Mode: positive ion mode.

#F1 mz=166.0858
strong (>30%): 103.055 [C8H7+ (CH5NO2 lost)] 120.082 [C8H10N+ (CH2O2 lost)]
medium (5-30%): 108.048 121.084 124.053 138.049 138.067 139.114 148.087 153.085
What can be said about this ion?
Likely formula C9H11NO2 ([M+H]+, ion C9H12NO2+). Retention 2.4 min.
Ranked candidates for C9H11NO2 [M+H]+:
  14% Phenylalanine, NC(Cc1ccccc1)C(=O)O
  5% Atrolactamide, CC(O)(C(N)=O)c1ccccc1
  81% none of these

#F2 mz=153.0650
strong (>30%): 108.046 [C6H6NO+ (CH3NO lost)] 110.060 [C6H8NO+ (HNCO lost)] 126.055 [C6H8NO2+ (HCN lost)] 153.064 [precursor]
medium (5-30%): 110.039 122.024 [C6H4NO2+ (CH5N lost)] 124.037 135.054 [C7H7N2O+ (H2O lost)] 136.040 [C7H6NO2+ (NH3 lost)] 151.087
Best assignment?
Likely formula C7H8N2O2 ([M+H]+, ion C7H9N2O2+). Retention 0.4 min.
Ranked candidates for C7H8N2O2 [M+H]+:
  28% N1-Methyl-2-pyridone-5-carboxamide, Cn1cc(C(N)=O)ccc1=O
  72% none of these

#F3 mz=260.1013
strong (>30%): 145.074 [C9H9N2+] 183.055 [C11H7N2O+ (C2H7NO2 lost)] 201.066 [C11H9N2O2+ (C2H5NO lost)] 247.009
medium (5-30%): 120.083 155.059 [C10H7N2+] 157.074 [C10H9N2+] 202.070 227.017 229.002
Best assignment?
Likely formula C13H13N3O3 ([M+H]+, ion C13H14N3O3+). Retention 2.5 min.
Ranked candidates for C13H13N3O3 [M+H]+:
  9% 2-acetamido-3-quinoxalin-2-ylpropanoic acid, CC(=O)NC(Cc1cnc2ccccc2n1)C(=O)O
  4% CC(=O)NC(Cc1ncnc2ccccc12)C(=O)O (in silico)
  87% none of these

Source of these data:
Source given for the study: animalia
Instrument: maXis
Preparation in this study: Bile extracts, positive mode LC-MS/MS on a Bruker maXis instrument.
Material: bile
Method: positive mode LC-MS/MS, maXis
Data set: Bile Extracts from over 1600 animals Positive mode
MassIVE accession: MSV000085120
